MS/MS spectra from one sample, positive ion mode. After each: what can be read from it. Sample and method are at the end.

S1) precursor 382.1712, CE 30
81.056/5
84.960/6
97.101/32 [C7H13+]
105.012/5
111.972/5
125.096/25 [C8H13O+]
136.048/6
143.107/100 [C8H15O2+]
148.003/13
148.862/5
171.102/78 [C9H15O3+]
187.854/5
189.112/47 [C9H17O4+]
205.085/11 [C12H13O3+]
206.090/14
206.117/12
207.065/8 [C11H11O4+]
207.099/5
221.026/11
274.837/6
279.112/5
328.661/5
-> Likely formula C15H24O10 ([M+NH4]+, ion C15H28NO10+).

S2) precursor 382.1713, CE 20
96.971/2
97.101/4 [C7H13+]
125.096/5 [C8H13O+]
136.048/5
143.107/31 [C8H15O2+]
171.102/100 [C9H15O3+]
173.079/3
189.112/77 [C9H17O4+]
205.086/4
206.090/6
206.117/6 [C12H16NO2+]
207.065/5 [C11H11O4+]
207.099/7
218.823/3
218.833/2
245.287/4
254.043/4
260.899/4
281.773/3
289.962/4
351.864/3
-> Likely formula C15H24O10 ([M+NH4]+, ion C15H28NO10+).

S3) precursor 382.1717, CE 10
51.007/3
143.107/13 [C8H15O2+]
171.102/100 [C9H15O3+]
171.850/5
187.203/3
187.955/4
189.112/64 [C9H17O4+]
202.945/5
206.139/9 [C9H20NO4+]
246.250/5
259.304/5
287.292/4
372.127/5
382.172/15 [C15H28NO10+ precursor]
-> Likely formula C15H24O10 ([M+NH4]+, ion C15H28NO10+).

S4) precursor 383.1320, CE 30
80.050/1
81.070/1
125.097/1
141.018/1
143.107/2
144.110/2
165.127/1
171.102/2
176.071/1
183.007/1
199.021/2
207.065/4
207.100/100 [C10H16NaO3+]
267.108/1
285.102/1
301.929/1
314.380/1
339.713/1
360.233/1
383.131/1 [C16H24NaO9+ precursor]
-> Likely formula C16H24O9 ([M+Na]+, ion C16H24NaO9+).
Chance of each structure for C16H24O9 [M+Na]+: CC(=CC1C(C(=O)OC2OC(C(=O)O)C(O)C(O)C2O)C1(C)C)CO: 0.12; none of these: 0.88

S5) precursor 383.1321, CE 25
50.909/2
108.061/2
144.100/2
178.227/3
179.035/2
199.022/3
207.066/6 [C11H11O4+]
207.100/100 [C10H16NaO3+]
233.167/1
300.737/2
313.862/1
336.823/2
383.132/27 [C16H24NaO9+ precursor]
-> Likely formula C16H24O9 ([M+Na]+, ion C16H24NaO9+).
Chance of each structure for C16H24O9 [M+Na]+: CC(=CC1C(C(=O)OC2OC(C(=O)O)C(O)C(O)C2O)C1(C)C)CO: 0.12; none of these: 0.88

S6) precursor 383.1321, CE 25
64.992/1
81.070/2
92.913/1
136.146/1
143.107/1
189.128/2
199.022/3
202.186/2
207.066/5 [C11H11O4+]
207.100/100 [C10H16NaO3+]
225.078/2
230.208/2
323.082/2
333.751/2
336.896/3
355.852/2
356.176/2
360.827/3
371.126/2
383.133/26 [C16H24NaO9+ precursor]
-> Likely formula C16H24O9 ([M+Na]+, ion C16H24NaO9+).

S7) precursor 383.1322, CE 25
57.029/2
57.070/2
60.066/1
62.936/1
143.107/2
199.021/3
203.886/2
207.066/2
207.100/100 [C10H16NaO3+]
278.939/1
348.328/2
357.115/2
360.006/1
383.132/8 [C16H24NaO9+ precursor]
-> Likely formula C16H24O9 ([M+Na]+, ion C16H24NaO9+).
Chance of each structure for C16H24O9 [M+Na]+: CC(=CC1C(C(=O)OC2OC(C(=O)O)C(O)C(O)C2O)C1(C)C)CO: 0.12; none of these: 0.88

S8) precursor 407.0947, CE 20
59.081/6
65.953/6
181.011/10 [C6H6NaO5+]
196.096/6
199.022/65 [C6H8NaO6+]
213.102/40
214.262/6
231.063/100 [C11H12NaO4+]
231.100/11 [C12H16NaO3+]
231.113/37
273.052/5
285.136/6
361.118/16
379.127/29
395.185/6
407.096/21 [C17H20NaO10+ precursor]
-> Likely formula C17H20O10 ([M+Na]+, ion C17H20NaO10+).

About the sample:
Study organism: Homo sapiens
Study: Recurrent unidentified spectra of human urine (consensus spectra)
